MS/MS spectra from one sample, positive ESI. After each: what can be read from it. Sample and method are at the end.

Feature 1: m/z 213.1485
55.0548   14% C4H7+; 67.0546   22% C5H7+; 69.0701   8% C5H9+; 71.0495   43% C4H7O+; 79.0543   11% C6H7+;
81.0703   28% C6H9+; 83.0857   22% C6H11+; 85.0648   6% C5H9O+; 87.0442   14% C4H7O2+; 88.0759   13%;
91.0542   6% C7H7+; 93.0700   23% C7H9+; 95.0856   18% C7H11+; 97.0649   100% C6H9O+; 97.1012   41% C7H13+;
107.0855   20% C8H11+; 109.1014   16% C8H13+; 121.1009   8% C9H13+; 125.0961   28% C8H13O+; 131.0859   9% C10H11+;
133.1014   12% C10H13+; 135.1163   6% C10H15+; 149.1325   9% C11H17+; 159.1168   10% C12H15+; 177.1273   9% C12H17O+;
189.1122   10%; 195.1382   52% C12H19O2+; 213.1485   97% C12H21O3+ (precursor)
Assignment: Ion formula C12H21O3+; adduct and structure open. Eluted at 291 s.

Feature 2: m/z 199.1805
74.0968   100% C4H12N+; 83.0860   4%; 90.9768   14%; 91.0542   38% C7H7+; 92.0577   4%;
100.0759   29% C5H10NO+; 116.9619   17%; 117.9596   28%; 120.9011   3%; 134.9725   6%;
135.9704   6%; 158.1544   21% C9H20NO+; 197.2215   3%; 199.1814   35% C11H23N2O+ (precursor)
Assignment: C11H23N2O+; most likely C11H22N2O as [M+H]+. No structure assigned. Likely class: Organic carbonic acids and derivatives. Eluted at 370 s.
Possible structures for C11H22N2O [M+H]+ (probability): 0.38 3-cyclohexyl-1,1-diethylurea, CCN(CC)C(=O)NC1CCCCC1; 0.62 something else

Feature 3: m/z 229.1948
67.0545   2% C5H7+; 79.0545   2% C6H7+; 81.0701   8% C6H9+; 91.0543   1% C7H7+; 93.0700   6% C7H9+;
95.0856   10% C7H11+; 105.0701   6% C8H9+; 107.0856   8% C8H11+; 109.1011   5% C8H13+; 117.0697   1% C9H9+;
119.0856   9% C9H11+; 121.1012   9% C9H13+; 123.1163   1% C9H15+; 131.0857   3% C10H11+; 133.1011   12% C10H13+;
135.1169   11% C10H15+; 145.1013   7% C11H13+; 147.1168   9% C11H15+; 149.1327   4% C11H17+; 159.1169   9% C12H15+;
161.1326   1% C12H17+; 169.1011   1%; 173.1325   13% C13H17+; 185.1320   1% C14H17+; 187.1481   7% C14H19+;
201.1633   4% C15H21+; 211.1488   4%; 229.1952   100% C17H25+ (precursor)
Assignment: Ion formula C17H25+; adduct and structure open. Eluted at 344 s.

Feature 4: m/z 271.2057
54.8920   5%; 81.0704   9% C6H9+; 95.0855   7% C7H11+; 107.0858   10% C8H11+; 109.1009   9% C8H13+;
131.0854   8% C10H11+; 135.1165   6% C10H15+; 137.0955   5% C9H13O+; 145.1010   7% C11H13+; 147.1170   10% C11H15+;
159.0805   5% C11H11O+; 161.1328   9% C12H17+; 169.1018   7% C13H13+; 171.1172   12% C13H15+; 173.0732   5%;
173.0988   5%; 173.1325   8% C13H17+; 183.1162   9% C14H15+; 185.1328   12% C14H17+; 187.1483   9% C14H19+;
189.1286   7%; 197.1322   9% C15H17+; 211.1485   11% C16H19+; 253.1957   27% C19H25+; 271.2057   100% C19H27O+ (precursor)
Assignment: Ion formula C19H27O+; adduct and structure open. Eluted at 348 s.
Possible structures (probability): 0.43 Dehydroepiandrosterone, CC12CCC3C(CC=C4CC(O)CCC43C)C1CCC2=O as [M+H-H2O]+; 0.04 C=CC1(C)C=C2CCC3C(=C)C(O)CCC3(C)C2CC1O as [M+H-H2O]+; 0.04 CC12CCC3C(=CC=C4CCCCC43C)C1CCC2=O as [M+H]+; 0.04 C=CC1(C)CCC2C(=CCC3C(=C)C(=O)CCC32C)C1 as [M+H]+; 0.04 CCCCCC=CC1(C=CCCCC(=O)O)C=CCC=C1 as [M+H-H2O]+; 0.41 something else

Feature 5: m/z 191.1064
67.0545   8% C5H7+; 79.0544   7% C6H7+; 81.0702   9% C6H9+; 91.0543   14% C7H7+; 93.0700   14% C7H9+;
97.0649   3% C6H9O+; 105.0700   11% C8H9+; 107.0491   6% C7H7O+; 107.0857   14% C8H11+; 111.0442   6% C6H7O2+;
117.0697   10% C9H9+; 119.0856   14% C9H11+; 121.0645   7% C8H9O+; 121.1013   15% C9H13+; 129.0697   6% C10H9+;
131.0856   29% C10H11+; 135.1167   14% C10H15+; 145.0647   3% C10H9O+; 145.1012   45% C11H13+; 146.1041   5%;
147.1166   9% C11H15+; 149.0960   8% C10H13O+; 155.0853   9% C12H11+; 163.1118   79% C11H15O+; 173.0961   42% C12H13O+;
173.1326   6%; 181.1218   7%; 191.1065   100% C12H15O2+ (precursor)
Assignment: Ion formula C12H15O2+; adduct and structure open. Eluted at 212 s.
Possible structures (probability): 0.09 CCC=Cc1oc(O)c2c1CCC=C2 as [M+H]+; 0.05 O=C1CC2CCC(=O)C2CC=CCCO1 as [M+H-H2O]+; 0.04 O=C(O)CCCCCCC1=CC=CC1=O as [M+H-H2O]+ (in silico); 0.82 something else

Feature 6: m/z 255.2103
57.0707   3% C4H9+; 67.0548   2% C5H7+; 95.0860   4% C7H11+; 105.0703   4% C8H9+; 109.1014   6% C8H13+;
119.0857   3% C9H11+; 130.0656   4%; 131.0855   3% C10H11+; 145.1016   4% C11H13+; 147.1174   4% C11H15+;
157.1021   5% C12H13+; 159.1179   7%; 171.1177   13% C13H15+; 173.1334   6% C13H17+; 185.1328   33% C14H17+;
195.1377   22%; 199.1470   28%; 213.1649   11%; 216.8281   3%; 224.1254   3%;
247.2489   3%; 255.2106   100% C19H27+ (precursor)
Assignment: Ion formula C19H27+; adduct and structure open. May be an in-source fragment. Eluted at 298 s.

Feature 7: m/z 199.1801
61.0504   4%; 66.9773   3%; 71.0497   4% C4H7O+; 74.0967   100% C4H12N+; 83.0856   4%;
100.0757   26% C5H10NO+; 128.9509   20%; 134.1051   4%; 135.9460   5%; 146.9619   16%;
147.1577   4%; 159.1381   4%; 159.9277   4%; 199.1804   23% C11H23N2O+ (precursor)
Assignment: C11H23N2O+; most likely C11H22N2O as [M+H]+. No structure assigned. Likely class: Organic carbonic acids and derivatives. Eluted at 81 s.
Possible structures for C11H22N2O [M+H]+ (probability): 0.18 3-cyclohexyl-1,1-diethylurea, CCN(CC)C(=O)NC1CCCCC1; 0.82 something else

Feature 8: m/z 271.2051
71.0498   12% C4H7O+; 81.0703   16% C6H9+; 95.0861   18% C7H11+; 109.1012   23% C8H13+; 113.0962   38% C7H13O+;
119.0861   12% C9H11+; 121.1012   21% C9H13+; 125.0966   16% C8H13O+; 135.0806   12% C9H11O+; 145.1017   18% C11H13+;
147.1169   26% C11H15+; 149.0962   44% C10H13O+; 157.1016   12% C12H13+; 159.1175   15% C12H15+; 161.1332   16% C12H17+;
163.1125   12% C11H15O+; 169.1013   29% C13H13+; 173.1336   17% C13H17+; 175.1124   14% C12H15O+; 183.1175   17% C14H15+;
185.1329   18% C14H17+; 189.1270   23% C13H17O+; 197.1330   25% C15H17+; 199.1480   31% C15H19+; 201.1277   19% C14H17O+;
213.1647   13% C16H21+; 253.1953   30% C19H25+; 271.2064   100% C19H27O+ (precursor)
Assignment: Ion formula C19H27O+; adduct and structure open. Eluted at 310 s.

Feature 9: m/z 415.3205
64.9778   12%; 69.0701   3%; 81.0702   7% C6H9+; 90.9769   3%; 95.0858   5% C7H11+;
107.0855   3%; 109.1011   4% C8H13+; 117.1496   3%; 137.0597   100% C8H9O2+; 151.0756   4% C9H11O2+;
161.0968   8% C11H13O+; 163.0754   48% C10H11O2+; 175.1114   7% C12H15O+; 177.0913   81% C11H13O2+; 191.1065   57% C12H15O2+;
244.9386   4%; 244.9634   4%; 415.3192   13% C27H43O3+ (precursor)
Assignment: Ion formula C27H43O3+; adduct and structure open. Eluted at 478 s.

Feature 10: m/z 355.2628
81.0702   7% C6H9+; 95.0856   6% C7H11+; 107.0856   6% C8H11+; 109.1013   6% C8H13+; 119.0857   4%;
121.1012   5% C9H13+; 133.1011   4% C10H13+; 135.1169   5% C10H15+; 145.1013   59% C11H13+; 147.1170   8% C11H15+;
149.1326   24% C11H17+; 159.1169   6% C12H15+; 161.1327   5% C12H17+; 163.1485   4% C12H19+; 185.1327   3%;
199.1481   11% C15H19+; 201.1636   5% C15H21+; 213.1639   8% C16H21+; 215.1797   6% C16H23+; 227.1435   4%;
227.1792   5% C17H23+; 245.1537   5% C16H21O2+; 259.1685   3%; 309.2574   100% C23H33+; 310.2608   9%;
319.2420   3%; 337.2528   11% C24H33O+; 355.2634   62% C24H35O2+ (precursor)
Assignment: Ion formula C24H35O2+; adduct and structure open. Eluted at 326 s.

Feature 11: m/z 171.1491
55.0547   4% C4H7+; 72.0448   46% C3H6NO+; 72.9375   2%; 83.0857   15% C6H11+; 88.9527   18%;
89.0711   70% C3H9N2O+; 89.9399   7%; 100.1122   4% C6H14N+; 106.9636   3%; 107.9504   3%;
125.9610   9%; 130.9666   17%; 147.9693   2%; 148.9772   38%; 171.1494   100% C9H19N2O+ (precursor)
Assignment: Ion formula C9H19N2O+; adduct and structure open. Eluted at 391 s.
Possible structures for C9H18N2O [M+H]+ (probability): 0.38 3-Cyclohexyl-1,1-dimethylurea, CN(C)C(=O)NC1CCCCC1; 0.62 something else

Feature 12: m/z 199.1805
74.0968   100% C4H12N+; 83.0860   6% C6H11+; 90.9769   24%; 90.9893   3%; 91.0543   39% C7H7+;
92.0575   5%; 100.0758   37% C5H10NO+; 111.1125   3%; 115.9645   5%; 116.9620   8%;
117.9598   49%; 128.9509   5%; 134.9727   8%; 135.9701   16%; 145.9454   4%;
158.1539   32% C9H20NO+; 185.1506   4%; 199.1808   41% C11H23N2O+ (precursor)
Assignment: Ion formula C11H23N2O+; adduct and structure open. Likely class: Organic carbonic acids and derivatives. Eluted at 401 s.

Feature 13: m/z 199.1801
72.0448   4% C3H6NO+; 74.0967   100% C4H12N+; 76.9333   4%; 83.0860   4% C6H11+; 90.9766   58%;
91.0543   60% C7H7+; 92.0576   5%; 94.9436   3%; 100.0754   24% C5H10NO+; 115.9641   16%;
116.9613   8%; 117.9595   73%; 134.9724   8%; 135.9702   23%; 158.1543   30% C9H20NO+;
158.9854   3%; 199.1796   36% C11H23N2O+ (precursor)
Assignment: Ion formula C11H23N2O+; adduct and structure open. Eluted at 462 s.

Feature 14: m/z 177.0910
58.0655   8%; 88.0217   10%; 91.0548   6% C7H7+; 119.0491   29% C8H7O+; 121.0643   11% C8H9O+;
135.0438   6% C8H7O2+; 149.0962   26% C10H13O+; 162.0702   6%; 177.0910   100% C11H13O2+ (precursor)
Assignment: Ion formula C11H13O2+; adduct and structure open. Eluted at 427 s.

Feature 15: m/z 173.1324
85.0701   4%; 108.9606   3%; 118.9679   5%; 131.0856   100% C10H11+; 132.0810   6%;
132.0898   6%; 149.9411   4%; 149.9596   3%; 150.0146   4%; 173.1326   96% C13H17+ (precursor)
Assignment: Ion formula C13H17+; adduct and structure open. Eluted at 421 s.
Possible structures for C13H18O [M+H-H2O]+ (probability): 0.08 4-(4-propan-2-ylphenyl)but-3-en-2-ol, CC(O)C=Cc1ccc(C(C)C)cc1; 0.05 2-methyl-3-(4-propan-2-ylphenyl)prop-2-en-1-ol, CC(=Cc1ccc(C(C)C)cc1)CO; 0.87 something else

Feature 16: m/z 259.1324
81.0700   10% C6H9+; 83.0493   7% C5H7O+; 93.0699   3% C7H9+; 95.0854   4% C7H11+; 121.0650   3% C8H9O+;
151.0754   16% C9H11O2+; 157.1015   3% C12H13+; 165.0913   42% C10H13O2+; 171.1169   11% C13H15+; 175.0756   7% C11H11O2+;
176.0827   4%; 179.0701   4% C10H11O3+; 188.0841   3%; 189.0909   33% C12H13O2+; 189.1275   11% C13H17O+;
190.0977   4%; 199.1119   9% C14H15O+; 202.0984   7% C13H14O2+•; 203.1069   14% C13H15O2+; 213.1274   17% C15H17O+;
215.1066   40% C14H15O2+; 217.1226   31% C14H17O2+; 223.1114   9% C16H15O+; 226.0993   20% C15H14O2+•; 231.1381   59% C15H19O2+;
241.1226   46% C16H17O2+; 244.1100   8% C15H16O3+•; 259.1328   100% C16H19O3+ (precursor)
Assignment: Ion formula C16H19O3+; adduct and structure open. Eluted at 302 s.

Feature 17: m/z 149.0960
79.0544   3% C6H7+; 91.0542   2% C7H7+; 93.0699   12% C7H9+; 105.0699   6% C8H9+; 119.0855   1% C9H11+;
121.1012   16% C9H13+; 122.1046   1%; 123.0804   1% C8H11O+; 149.0961   100% C10H13O+ (precursor)
Assignment: Ion formula C10H13O+; adduct and structure open. Eluted at 351 s.

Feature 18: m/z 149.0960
67.0548   1%; 79.0544   4% C6H7+; 81.0701   2% C6H9+; 91.0543   4% C7H7+; 93.0699   18% C7H9+;
105.0699   7% C8H9+; 106.0779   1%; 107.0854   3% C8H11+; 119.0855   1% C9H11+; 121.0283   1%;
121.1012   18% C9H13+; 123.0805   2% C8H11O+; 149.0962   100% C10H13O+ (precursor)
Assignment: Ion formula C10H13O+; adduct and structure open. Eluted at 320 s.

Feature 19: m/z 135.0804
65.0390   1% C5H5+; 67.0545   1% C5H7+; 79.0545   13% C6H7+; 80.0579   1%; 91.0543   10% C7H7+;
93.0701   2% C7H9+; 105.0700   7% C8H9+; 107.0490   1%; 107.0856   16% C8H11+; 108.0889   1%;
109.0650   2% C7H9O+; 115.0544   2%; 117.0699   1%; 119.0603   1%; 124.0519   1%;
135.0804   100% C9H11O+ (precursor)
Assignment: Ion formula C9H11O+; adduct and structure open. Eluted at 333 s.

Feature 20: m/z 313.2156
95.0857   5% C7H11+; 119.0858   5% C9H11+; 121.1013   4% C9H13+; 145.1013   75% C11H13+; 146.1046   6%;
147.1169   7% C11H15+; 157.1016   4% C12H13+; 159.1171   7% C12H15+; 171.1164   8% C13H15+; 185.0957   8% C13H13O+;
211.1482   2%; 253.1950   15% C19H25+; 313.2157   100% C21H29O2+ (precursor)
Assignment: Ion formula C21H29O2+; adduct and structure open. Eluted at 375 s.

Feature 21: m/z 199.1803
72.0446   4%; 72.0813   4%; 74.0967   100% C4H12N+; 83.0857   4%; 100.0756   30% C5H10NO+;
128.9506   21%; 135.9448   6%; 145.8702   4%; 146.9617   8%; 152.8442   4%;
182.1176   18%; 199.1802   41% C11H23N2O+ (precursor)
Assignment: C11H23N2O+; most likely C11H22N2O as [M+H]+. No structure assigned. Likely class: Organic carbonic acids and derivatives. Eluted at 117 s.
Possible structures for C11H22N2O [M+H]+ (probability): 0.18 3-cyclohexyl-1,1-diethylurea, CCN(CC)C(=O)NC1CCCCC1; 0.82 something else

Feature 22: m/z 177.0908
88.0220   9%; 116.8676   5%; 119.0490   28% C8H7O+; 121.0646   12% C8H9O+; 132.1282   5%;
149.0962   11% C10H13O+; 153.9366   8%; 177.0911   100% C11H13O2+ (precursor)
Assignment: Ion formula C11H13O2+; adduct and structure open. Eluted at 478 s.

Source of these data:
Organism or sample type: Rattus norvegicus
Acquired on: Q Exactive
Preparation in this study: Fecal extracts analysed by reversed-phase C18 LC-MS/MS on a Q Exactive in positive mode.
Material: feces
Treatment: control diet
Setting: chronic disruption of rhythms
Dataset: ONR Primary - Rat - fecal
Keywords: ONR, Stool, metabolomics, sleep, GNPS
Accession: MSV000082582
